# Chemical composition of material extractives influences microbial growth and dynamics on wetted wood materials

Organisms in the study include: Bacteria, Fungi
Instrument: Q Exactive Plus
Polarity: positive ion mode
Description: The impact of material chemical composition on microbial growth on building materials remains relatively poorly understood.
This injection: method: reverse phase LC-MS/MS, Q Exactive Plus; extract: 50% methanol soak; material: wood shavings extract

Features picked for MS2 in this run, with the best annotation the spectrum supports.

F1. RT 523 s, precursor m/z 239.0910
pk 59.049 32 (C3H7O+)
pk 85.028 8 (C4H5O2+)
pk 105.033 100 (C7H5O+)
pk 123.080 21 (C8H11O+)
pk 133.064 8 (C9H9O+)
pk 137.060 9 (C8H9O2+)
pk 140.047 8
pk 147.044 16 (C9H7O2+ loss of C3H8O3)
pk 149.060 18 (C9H9O2+ loss of C3H6O3)
pk 151.076 50 (C9H11O2+ loss of C3H4O3)
pk 155.070 15 (C8H11O3+ loss of C4H4O2)
pk 161.060 8 (C10H9O2+ loss of C2H6O3)
pk 163.075 76 (C10H11O2+ loss of C2H4O3)
pk 167.069 8 (C9H11O3+ loss of C3H4O2)
pk 177.055 18 (C10H9O3+ loss of C2H6O2)
pk 179.069 20 (C10H11O3+ loss of C2H4O2)
pk 181.050 9 (C9H9O4+ loss of C3H6O)
pk 239.090 28 (precursor)
Identity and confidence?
C12H15O5+; most likely C12H14O5 as [M+H]+. No structure assigned.

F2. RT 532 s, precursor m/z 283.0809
pk 69.033 3
pk 81.033 14 (C5H5O+)
pk 85.028 3
pk 97.028 12 (C5H5O2+)
pk 121.028 100 (C7H5O2+)
pk 121.065 4
pk 139.039 6 (C7H7O3+)
pk 151.039 3
pk 177.054 4
pk 209.081 6 (C11H13O4+ loss of C2H2O3)
pk 251.069 6
Annotation?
The ion is C13H15O7+.

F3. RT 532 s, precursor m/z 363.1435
pk 137.059 22 (C8H9O2+)
pk 138.063 3
pk 147.044 3
pk 149.060 7 (C9H9O2+)
pk 151.040 6 (C8H7O3+)
pk 151.075 9 (C9H11O2+)
pk 152.079 6
pk 161.060 9 (C10H9O2+)
pk 162.063 4
pk 163.075 4
pk 167.070 100 (C9H11O3+)
pk 168.074 7
pk 177.091 3
pk 189.091 9 (C12H13O2+)
pk 190.094 11
pk 191.070 3
pk 193.049 3
pk 278.993 3
Which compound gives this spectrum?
C19H23O7+; most likely C19H22O7 as [M+H]+. No structure assigned.

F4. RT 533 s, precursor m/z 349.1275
pk 85.028 9 (C4H5O2+)
pk 135.117 10 (C10H15+)
pk 137.059 18 (C8H9O2+)
pk 149.060 30 (C9H9O2+)
pk 151.039 91 (C8H7O3+)
pk 151.075 11 (C9H11O2+)
pk 153.054 14 (C8H9O3+)
pk 157.084 16
pk 167.070 14 (C9H11O3+)
pk 177.054 89 (C10H9O3+)
pk 179.070 15 (C10H11O3+)
pk 181.049 62 (C9H9O4+)
pk 207.065 100 (C11H11O4+)
pk 211.075 17 (C14H11O2+)
pk 239.071 9 (C15H11O3+)
pk 243.102 17 (C15H15O3+)
pk 271.095 19 (C16H15O4+ loss of C2H6O3)
pk 303.122 12 (C17H19O5+ loss of CH2O2)
What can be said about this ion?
The ion is C18H21O7+.

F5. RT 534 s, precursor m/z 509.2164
pk 107.049 4 (C7H7O+)
pk 137.060 66 (C8H9O2+)
pk 149.060 13 (C9H9O2+)
pk 151.039 24 (C8H7O3+)
pk 151.075 47 (C9H11O2+)
pk 161.060 80 (C10H9O2+)
pk 163.075 11 (C10H11O2+)
pk 175.075 17 (C11H11O2+)
pk 181.049 4 (C9H9O4+)
pk 189.091 100 (C12H13O2+)
pk 207.102 36 (C12H15O3+)
pk 213.091 5 (C14H13O2+)
pk 265.086 11 (C17H13O3+)
pk 283.096 5 (C17H15O4+)
pk 297.113 15 (C18H17O4+)
pk 311.129 10 (C19H19O4+)
pk 323.130 4
pk 328.130 17 (C19H20O5+•)
Best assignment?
The ion is C29H33O8+.

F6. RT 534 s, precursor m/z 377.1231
pk 105.070 34 (C8H9+)
pk 119.049 36 (C8H7O+)
pk 121.065 11 (C8H9O+)
pk 133.065 44 (C9H9O+)
pk 137.059 56 (C8H9O2+)
pk 147.044 69 (C9H7O2+)
pk 149.059 38 (C9H9O2+)
pk 151.039 48 (C8H7O3+)
pk 161.059 37 (C10H9O2+)
pk 162.067 100 (C10H10O2+•)
pk 163.075 12 (C10H11O2+)
pk 167.070 44 (C9H11O3+)
pk 179.070 43 (C10H11O3+)
pk 180.077 20 (C10H12O3+•)
pk 181.049 26 (C9H9O4+)
pk 193.049 21 (C10H9O4+)
pk 197.044 28 (C9H9O5+)
pk 219.101 11 (C13H15O3+)
Best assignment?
C19H21O8+; most likely C19H20O8 as [M+H]+. No structure assigned.
Possible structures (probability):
  COC(=O)c1cc(OC)c2c(c1)OC(c1ccc(O)c(OC)c1)C(CO)O2 as [M+H]+, p=0.14
  COc1cc(C(O)C(CO)Oc2c(OC)cc(C(=O)O)cc2OC)ccc1O as [M+H-H2O]+, p=0.04
  not listed, p=0.82

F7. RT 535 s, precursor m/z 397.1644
pk 119.049 11 (C8H7O+)
pk 137.060 100 (C8H9O2+)
pk 147.044 20 (C9H7O2+)
pk 149.060 14 (C9H9O2+)
pk 151.075 79 (C9H11O2+)
pk 161.060 68 (C10H9O2+)
pk 162.068 26 (C10H10O2+•)
pk 163.075 61 (C10H11O2+)
pk 164.079 11
pk 189.091 89 (C12H13O2+)
pk 190.094 16
pk 207.101 51 (C12H15O3+)
pk 227.106 16 (C15H15O2+)
pk 255.101 24 (C16H15O3+)
pk 273.112 12 (C16H17O4+)
pk 285.113 11 (C17H17O4+)
pk 287.127 25 (C17H19O4+)
pk 311.128 16 (C19H19O4+ loss of C4H6O2)
Identity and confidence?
The ion is C23H25O6+. This ion alone may not settle the call.

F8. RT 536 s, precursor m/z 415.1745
pk 137.060 87 (C8H9O2+)
pk 151.075 15 (C9H11O2+)
pk 161.059 16 (C10H9O2+)
pk 191.070 10 (C11H11O3+)
pk 193.049 15 (C10H9O4+)
pk 213.091 36 (C14H13O2+)
pk 215.107 7 (C14H15O2+)
pk 223.060 25 (C11H11O5+)
pk 225.090 13 (C15H13O2+)
pk 243.101 36 (C15H15O3+)
pk 273.112 100 (C16H17O4+)
pk 274.115 9
pk 307.097 13
pk 335.127 8 (C21H19O4+ loss of C2H8O3)
pk 351.120 12 (C21H19O5+ loss of C2H8O2)
pk 354.145 17 (C21H22O5+•)
pk 379.152 7 (C23H23O5+ loss of 2 H2O)
pk 397.165 8 (C23H25O6+ loss of H2O)
Annotation?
The ion is C23H27O7+.
